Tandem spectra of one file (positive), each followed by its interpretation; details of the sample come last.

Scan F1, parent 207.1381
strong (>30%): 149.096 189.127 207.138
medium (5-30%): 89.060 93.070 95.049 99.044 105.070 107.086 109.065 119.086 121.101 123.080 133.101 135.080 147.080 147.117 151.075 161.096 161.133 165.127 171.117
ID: Likely formula C13H18O2 ([M+H]+, ion C13H19O2+). Elutes at 7.1 min.
Peak assignments: 93.070 C7H9+ loss of C6H10O2; 95.049 C6H7O+ loss of C7H12O; 99.044 C5H7O2+ loss of C8H12; 105.070 C8H9+ loss of C5H10O2; 107.086 C8H11+ loss of C5H8O2; 109.065 C7H9O+ loss of C6H10O; 119.086 C9H11+ loss of C4H8O2; 121.101 C9H13+ loss of C4H6O2; 123.080 C8H11O+ loss of C5H8O; 133.101 C10H13+ loss of C3H6O2; 135.080 C9H11O+ loss of C4H8O; 147.080 C10H11O+ loss of C3H8O; 147.117 C11H15+ loss of C2H4O2; 149.096 C10H13O+ loss of C3H6O; 151.075 C9H11O2+ loss of C4H8; 161.096 C11H13O+ loss of C2H6O; 161.133 C12H17+ loss of CH2O2; 165.127 C11H17O+ loss of C2H2O; 171.117 C13H15+ loss of 2 H2O; 189.127 C13H17O+ loss of H2O; 207.138 C13H19O2+ (precursor)
Chance of each structure for C13H18O2 [M+H]+: 4-Oxo-b-ionone, CC(=O)C=CC1=C(C)C(=O)CCC1(C)C: 0.07; CC1=CCC2(O1)C(C)=CC(=O)CC2(C)C: 0.06; 3,5,5-trimethyl-4-[(E)-3-oxobut-1-enyl]cyclohex-3-en-1-one, CC(=O)C=CC1=C(C)CC(=O)CC1(C)C: 0.05; none of these: 0.82

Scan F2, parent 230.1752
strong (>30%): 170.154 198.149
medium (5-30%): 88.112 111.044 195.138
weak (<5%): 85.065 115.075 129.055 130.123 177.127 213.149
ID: The ion is C12H24NO3+. Likely class: Fatty Acyls. Elutes at 7.3 min.
Peak assignments: 85.065 C5H9O+ loss of C7H15NO2; 88.112 C5H14N+ loss of C7H10O3; 111.044 C6H7O2+ loss of C6H17NO; 130.123 C7H16NO+ loss of C5H8O2; 170.154 C10H20NO+ loss of C2H4O2; 195.138 C12H19O2+ loss of H2O + NH3; 198.149 C11H20NO2+ loss of CH4O

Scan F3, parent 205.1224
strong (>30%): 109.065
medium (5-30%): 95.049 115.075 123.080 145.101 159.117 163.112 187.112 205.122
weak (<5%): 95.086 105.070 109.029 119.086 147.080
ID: The ion is C13H17O2+. Elutes at 7.1 min.
Peak assignments: 95.049 C6H7O+ loss of C7H10O; 109.029 C6H5O2+ loss of C7H12; 109.065 C7H9O+ loss of C6H8O; 115.075 C6H11O2+ loss of C7H6; 123.080 C8H11O+ loss of C5H6O; 145.101 C11H13+ loss of C2H4O2; 147.080 C10H11O+ loss of C3H6O; 159.117 C12H15+ loss of CH2O2; 163.112 C11H15O+ loss of C2H2O; 187.112 C13H15O+ loss of H2O; 205.122 C13H17O2+ (precursor)

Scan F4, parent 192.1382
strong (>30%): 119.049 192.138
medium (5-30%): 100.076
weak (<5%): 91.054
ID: Best structure, with high confidence: DEET, CCN(CC)C(=O)c1cccc(C)c1 (C12H17NO, [M+H]+). Likely class: Benzene and substituted derivatives. Elutes at 7.5 min.
Peak assignments: 100.076 C5H10NO+ loss of C7H8; 119.049 C8H7O+ loss of C4H11N; 192.138 C12H18NO+ (precursor)
Chance of each structure for C12H17NO [M+H]+: DEET, CCN(CC)C(=O)c1cccc(C)c1: 0.94; none of these: 0.06

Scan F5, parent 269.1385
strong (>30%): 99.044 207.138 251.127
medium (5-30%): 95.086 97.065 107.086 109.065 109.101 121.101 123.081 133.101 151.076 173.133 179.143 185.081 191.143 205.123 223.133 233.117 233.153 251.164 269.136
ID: The ion is C14H21O5+. Elutes at 7.3 min.
Peak assignments: 95.086 C7H11+ loss of C7H10O5; 97.065 C6H9O+ loss of C8H12O4; 99.044 C5H7O2+ loss of C9H14O3; 107.086 C8H11+ loss of C6H10O5; 109.065 C7H9O+ loss of C7H12O4; 109.101 C8H13+ loss of C6H8O5; 121.101 C9H13+ loss of C5H8O5; 123.081 C8H11O+ loss of C6H10O4; 133.101 C10H13+ loss of C4H8O5; 151.076 C9H11O2+ loss of C5H10O3; 173.133 C13H17+ loss of CH4O5; 179.143 C12H19O+ loss of C2H2O4; 185.081 C9H13O4+ loss of C5H8O; 191.143 C13H19O+ loss of CH2O4; 205.123 C13H17O2+ loss of CH2O2 + H2O; 207.138 C13H19O2+ loss of CH2O3; 223.133 C13H19O3+ loss of CH2O2; 233.117 C14H17O3+ loss of 2 H2O; 251.127 C14H19O4+ loss of H2O; 269.136 C14H21O5+ (precursor)

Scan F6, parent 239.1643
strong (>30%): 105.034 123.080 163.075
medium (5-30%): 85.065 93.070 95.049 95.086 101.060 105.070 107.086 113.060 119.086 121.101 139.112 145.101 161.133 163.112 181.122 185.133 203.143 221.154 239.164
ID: Likely formula C14H22O3 ([M+H]+, ion C14H23O3+). Elutes at 7.3 min.
Peak assignments: 85.065 C5H9O+ loss of C9H14O2; 93.070 C7H9+ loss of C7H14O3; 95.049 C6H7O+ loss of C8H16O2; 95.086 C7H11+ loss of C7H12O3; 101.060 C5H9O2+ loss of C9H14O; 105.034 C7H5O+ loss of C7H18O2; 105.070 C8H9+ loss of C6H14O3; 107.086 C8H11+ loss of C6H12O3; 113.060 C6H9O2+ loss of C8H14O; 119.086 C9H11+ loss of C5H12O3; 121.101 C9H13+ loss of C5H10O3; 123.080 C8H11O+ loss of C6H12O2; 139.112 C9H15O+ loss of C5H8O2; 145.101 C11H13+ loss of C3H10O3; 161.133 C12H17+ loss of C2H6O3; 163.112 C11H15O+ loss of C3H8O2; 181.122 C11H17O2+ loss of C3H6O; 185.133 C14H17+ loss of 3 H2O; 203.143 C14H19O+ loss of 2 H2O; 221.154 C14H21O2+ loss of H2O; 239.164 C14H23O3+ (precursor)

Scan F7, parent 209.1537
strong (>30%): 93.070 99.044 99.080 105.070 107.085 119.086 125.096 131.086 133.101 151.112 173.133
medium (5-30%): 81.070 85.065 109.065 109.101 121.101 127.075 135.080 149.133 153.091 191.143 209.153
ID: The ion is C13H21O2+. Elutes at 7.1 min.
Peak assignments: 81.070 C6H9+ loss of C7H12O2; 85.065 C5H9O+ loss of C8H12O; 93.070 C7H9+ loss of C6H12O2; 99.044 C5H7O2+ loss of C8H14; 99.080 C6H11O+ loss of C7H10O; 105.070 C8H9+ loss of C5H12O2; 107.085 C8H11+ loss of C5H10O2; 109.065 C7H9O+ loss of C6H12O; 109.101 C8H13+ loss of C5H8O2; 119.086 C9H11+ loss of C4H10O2; 121.101 C9H13+ loss of C4H8O2; 125.096 C8H13O+ loss of C5H8O; 127.075 C7H11O2+ loss of C6H10; 131.086 C10H11+ loss of C3H10O2; 133.101 C10H13+ loss of C3H8O2; 135.080 C9H11O+ loss of C4H10O; 149.133 C11H17+ loss of C2H4O2; 151.112 C10H15O+ loss of C3H6O; 153.091 C9H13O2+ loss of C4H8; 173.133 C13H17+ loss of 2 H2O; 191.143 C13H19O+ loss of H2O; 209.153 C13H21O2+ (precursor)

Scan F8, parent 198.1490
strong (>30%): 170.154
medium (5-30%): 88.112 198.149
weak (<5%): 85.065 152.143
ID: The ion is C11H20NO2+. Possibly formed in the source. Elutes at 7.2 min.
Peak assignments: 85.065 C5H9O+ loss of C6H11NO; 88.112 C5H14N+ loss of C6H6O2; 152.143 C10H18N+ loss of CH2O2; 170.154 C10H20NO+ loss of CO; 198.149 C11H20NO2+ (precursor)

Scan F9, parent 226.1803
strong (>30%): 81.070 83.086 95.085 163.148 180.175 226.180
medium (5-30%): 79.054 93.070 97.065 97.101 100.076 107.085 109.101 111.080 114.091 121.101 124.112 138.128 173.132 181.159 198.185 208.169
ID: Level 3: related to the [M+H-H2O]+ ion of Brassylic acid, O=C(O)CCCCCCCCCCCC(=O)O, with +HN -O (-0.9840 Da). (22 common, 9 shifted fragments) Ion formula C13H24NO2+. Reads as O replaced by NH (such as acid to amide). Treat the relationship as a lead only. Elutes at 7.4 min.
Peak assignments: 79.054 C6H7+ loss of C7H17NO2; 81.070 C6H9+ loss of C7H15NO2; 83.086 C6H11+ loss of C7H13NO2; 93.070 C7H9+ loss of C6H15NO2; 95.085 C7H11+ loss of C6H13NO2; 97.065 C6H9O+ loss of C7H15NO; 97.101 C7H13+ loss of C6H11NO2; 100.076 C5H10NO+ loss of C8H14O; 107.085 C8H11+ loss of C5H13NO2; 109.101 C8H13+ loss of C5H11NO2; 111.080 C7H11O+ loss of C6H13NO; 114.091 C6H12NO+ loss of C7H12O; 121.101 C9H13+ loss of C4H11NO2; 124.112 C8H14N+ loss of C5H10O2; 138.128 C9H16N+ loss of C4H8O2; 163.148 C12H19+ loss of CH5NO2; 173.132 C13H17+ loss of 2 H2O + NH3; 180.175 C12H22N+ loss of CH2O2; 181.159 C12H21O+ loss of CH3NO; 208.169 C13H22NO+ loss of H2O; 226.180 C13H24NO2+ (precursor)

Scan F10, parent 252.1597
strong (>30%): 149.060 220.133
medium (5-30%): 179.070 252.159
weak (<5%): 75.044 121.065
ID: Likely formula C14H21NO3 ([M+H]+, ion C14H22NO3+). Likely class: Benzene and substituted derivatives. Elutes at 7.3 min.
Peak assignments: 149.060 C9H9O2+ loss of C5H13NO; 179.070 C10H11O3+ loss of C4H11N; 220.133 C13H18NO2+ loss of CH4O; 252.159 C14H22NO3+ (precursor)
Chance of each structure for C14H21NO3 [M+H]+: CCN(CC)C(=O)c1cccc(C(OC)OC)c1 (in silico): 0.14; N,N-diethyl-4-methoxy-3-(methoxymethyl)benzamide, CCN(CC)C(=O)c1ccc(OC)c(COC)c1: 0.04; none of these: 0.82

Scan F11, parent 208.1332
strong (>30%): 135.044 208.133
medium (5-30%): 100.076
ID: The ion is C12H18NO2+. Elutes at 7.4 min.
Peak assignments: 100.076 C5H10NO+ loss of C7H8O; 135.044 C8H7O2+ loss of C4H11N; 208.133 C12H18NO2+ (precursor)

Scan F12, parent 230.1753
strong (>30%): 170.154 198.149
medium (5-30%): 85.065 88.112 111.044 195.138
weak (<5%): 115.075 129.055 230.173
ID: Likely formula C12H23NO3 ([M+H]+, ion C12H24NO3+). Likely class: Fatty Acyls. Elutes at 7.2 min.
Peak assignments: 85.065 C5H9O+ loss of C7H15NO2; 88.112 C5H14N+ loss of C7H10O3; 111.044 C6H7O2+ loss of C6H17NO; 170.154 C10H20NO+ loss of C2H4O2; 195.138 C12H19O2+ loss of H2O + NH3; 198.149 C11H20NO2+ loss of CH4O; 230.173 C12H24NO3+ (precursor)

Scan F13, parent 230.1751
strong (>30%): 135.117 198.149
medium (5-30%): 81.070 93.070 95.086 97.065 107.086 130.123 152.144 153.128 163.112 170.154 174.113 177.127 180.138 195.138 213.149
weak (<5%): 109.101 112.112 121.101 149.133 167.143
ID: The ion is C12H24NO3+. Likely class: Fatty Acyls. Elutes at 7.5 min.
Peak assignments: 81.070 C6H9+ loss of C6H15NO3; 93.070 C7H9+ loss of C5H15NO3; 95.086 C7H11+ loss of C5H13NO3; 97.065 C6H9O+ loss of C6H15NO2; 107.086 C8H11+ loss of C4H13NO3; 121.101 C9H13+ loss of C3H11NO3; 130.123 C7H16NO+ loss of C5H8O2; 135.117 C10H15+ loss of C2H9NO3; 149.133 C11H17+ loss of CH7NO3; 152.144 C10H18N+ loss of C2H6O3; 153.128 C10H17O+ loss of C2H7NO2; 163.112 C11H15O+ loss of CH9NO2; 167.143 C11H19O+ loss of CH5NO2; 170.154 C10H20NO+ loss of C2H4O2; 174.113 C8H16NO3+ loss of C4H8; 177.127 C12H17O+ loss of 2 H2O + NH3; 180.138 C11H18NO+ loss of CH6O2; 195.138 C12H19O2+ loss of H2O + NH3; 198.149 C11H20NO2+ loss of CH4O; 213.149 C12H21O3+ loss of NH3

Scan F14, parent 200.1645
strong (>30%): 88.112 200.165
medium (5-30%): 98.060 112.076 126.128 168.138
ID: The ion is C11H22NO2+. Elutes at 7.4 min.
Peak assignments: 88.112 C5H14N+ loss of C6H8O2; 98.060 C5H8NO+ loss of C6H14O; 112.076 C6H10NO+ loss of C5H12O; 126.128 C8H16N+ loss of C3H6O2; 168.138 C10H18NO+ loss of CH4O; 200.165 C11H22NO2+ (precursor)

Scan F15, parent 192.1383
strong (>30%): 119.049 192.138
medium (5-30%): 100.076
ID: The ion is C12H18NO+. Likely class: Benzene and substituted derivatives. Elutes at 7.2 min.
Peak assignments: 100.076 C5H10NO+ loss of C7H8; 119.049 C8H7O+ loss of C4H11N; 192.138 C12H18NO+ (precursor)

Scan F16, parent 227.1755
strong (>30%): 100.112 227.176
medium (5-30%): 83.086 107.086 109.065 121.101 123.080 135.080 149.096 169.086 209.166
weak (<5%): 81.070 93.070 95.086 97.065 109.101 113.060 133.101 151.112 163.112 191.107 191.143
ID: The ion is C12H23N2O2+. Elutes at 7.4 min.
Peak assignments: 83.086 C6H11+ loss of C6H12N2O2; 100.112 C6H14N+ loss of C6H9NO2; 107.086 C8H11+ loss of C4H12N2O2; 109.065 C7H9O+ loss of C5H14N2O; 113.060 C6H9O2+ loss of C6H14N2; 121.101 C9H13+ loss of C3H10N2O2; 123.080 C8H11O+ loss of C4H12N2O; 135.080 C9H11O+ loss of C3H12N2O; 149.096 C10H13O+ loss of C2H10N2O; 163.112 C11H15O+ loss of CH8N2O; 227.176 C12H23N2O2+ (precursor)

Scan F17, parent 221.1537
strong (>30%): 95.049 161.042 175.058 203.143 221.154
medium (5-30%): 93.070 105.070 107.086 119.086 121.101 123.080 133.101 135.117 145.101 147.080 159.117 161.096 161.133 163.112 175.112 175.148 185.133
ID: The ion is C14H21O2+. Elutes at 7.5 min.
Peak assignments: 93.070 C7H9+ loss of C7H12O2; 95.049 C6H7O+ loss of C8H14O; 105.070 C8H9+ loss of C6H12O2; 107.086 C8H11+ loss of C6H10O2; 119.086 C9H11+ loss of C5H10O2; 121.101 C9H13+ loss of C5H8O2; 123.080 C8H11O+ loss of C6H10O; 133.101 C10H13+ loss of C4H8O2; 135.117 C10H15+ loss of C4H6O2; 145.101 C11H13+ loss of C3H8O2; 147.080 C10H11O+ loss of C4H10O; 159.117 C12H15+ loss of C2H6O2; 161.096 C11H13O+ loss of C3H8O; 161.133 C12H17+ loss of C2H4O2; 163.112 C11H15O+ loss of C3H6O; 175.112 C12H15O+ loss of C2H6O; 175.148 C13H19+ loss of CH2O2; 185.133 C14H17+ loss of 2 H2O; 203.143 C14H19O+ loss of H2O; 221.154 C14H21O2+ (precursor)

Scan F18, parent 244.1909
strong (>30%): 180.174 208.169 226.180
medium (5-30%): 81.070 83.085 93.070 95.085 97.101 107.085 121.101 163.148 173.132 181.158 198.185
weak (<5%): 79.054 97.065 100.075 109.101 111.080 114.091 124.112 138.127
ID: Likely formula C13H25NO3 ([M+H]+, ion C13H26NO3+). Likely class: Fatty Acyls. Elutes at 7.4 min.
Peak assignments: 81.070 C6H9+ loss of C7H17NO3; 83.085 C6H11+ loss of C7H15NO3; 93.070 C7H9+ loss of C6H17NO3; 95.085 C7H11+ loss of C6H15NO3; 97.065 C6H9O+ loss of C7H17NO2; 97.101 C7H13+ loss of C6H13NO3; 107.085 C8H11+ loss of C5H15NO3; 111.080 C7H11O+ loss of C6H15NO2; 121.101 C9H13+ loss of C4H13NO3; 124.112 C8H14N+ loss of C5H12O3; 163.148 C12H19+ loss of CH7NO3; 173.132 C13H17+ loss of H9NO3; 180.174 C12H22N+ loss of CH2O2 + H2O; 181.158 C12H21O+ loss of CH5NO2; 198.185 C12H24NO+ loss of CH2O2; 208.169 C13H22NO+ loss of 2 H2O; 226.180 C13H24NO2+ loss of H2O
Chance of each structure for C13H25NO3 [M+H]+: 13-amino-13-oxotridecanoic acid, NC(=O)CCCCCCCCCCCC(=O)O (in silico): 0.21; none of these: 0.79

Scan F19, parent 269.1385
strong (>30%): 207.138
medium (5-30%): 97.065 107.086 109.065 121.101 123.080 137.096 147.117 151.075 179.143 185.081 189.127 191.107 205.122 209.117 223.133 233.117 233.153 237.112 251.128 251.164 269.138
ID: The ion is C14H21O5+. Elutes at 7.5 min.
Peak assignments: 97.065 C6H9O+ loss of C8H12O4; 107.086 C8H11+ loss of C6H10O5; 109.065 C7H9O+ loss of C7H12O4; 121.101 C9H13+ loss of C5H8O5; 123.080 C8H11O+ loss of C6H10O4; 137.096 C9H13O+ loss of C5H8O4; 147.117 C11H15+ loss of C3H6O5; 151.075 C9H11O2+ loss of C5H10O3; 179.143 C12H19O+ loss of C2H2O4; 185.081 C9H13O4+ loss of C5H8O; 189.127 C13H17O+ loss of CH4O4; 191.107 C12H15O2+ loss of C2H6O3; 205.122 C13H17O2+ loss of CH2O2 + H2O; 207.138 C13H19O2+ loss of CH2O3; 209.117 C12H17O3+ loss of C2H4O2; 223.133 C13H19O3+ loss of CH2O2; 233.117 C14H17O3+ loss of 2 H2O; 237.112 C13H17O4+ loss of CH4O; 251.128 C14H19O4+ loss of H2O; 269.138 C14H21O5+ (precursor)

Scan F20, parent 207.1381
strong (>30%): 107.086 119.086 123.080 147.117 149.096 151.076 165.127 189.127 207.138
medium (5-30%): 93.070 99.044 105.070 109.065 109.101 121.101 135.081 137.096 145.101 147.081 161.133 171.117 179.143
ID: The ion is C13H19O2+. Elutes at 7.3 min.
Peak assignments: 93.070 C7H9+ loss of C6H10O2; 99.044 C5H7O2+ loss of C8H12; 105.070 C8H9+ loss of C5H10O2; 107.086 C8H11+ loss of C5H8O2; 109.065 C7H9O+ loss of C6H10O; 109.101 C8H13+ loss of C5H6O2; 119.086 C9H11+ loss of C4H8O2; 121.101 C9H13+ loss of C4H6O2; 123.080 C8H11O+ loss of C5H8O; 135.081 C9H11O+ loss of C4H8O; 137.096 C9H13O+ loss of C4H6O; 145.101 C11H13+ loss of C2H6O2; 147.081 C10H11O+ loss of C3H8O; 147.117 C11H15+ loss of C2H4O2; 149.096 C10H13O+ loss of C3H6O; 151.076 C9H11O2+ loss of C4H8; 161.133 C12H17+ loss of CH2O2; 165.127 C11H17O+ loss of C2H2O; 171.117 C13H15+ loss of 2 H2O; 179.143 C12H19O+ loss of CO; 189.127 C13H17O+ loss of H2O; 207.138 C13H19O2+ (precursor)

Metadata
Source given for the study: environmental samples
MS platform: Q Exactive
Study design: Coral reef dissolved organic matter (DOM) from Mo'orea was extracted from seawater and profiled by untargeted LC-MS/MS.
Setting: coral reef, Mo'orea
Material: seawater DOM (PPL extract)
Method: Q Exactive LC-MS/MS, PPL extract
Data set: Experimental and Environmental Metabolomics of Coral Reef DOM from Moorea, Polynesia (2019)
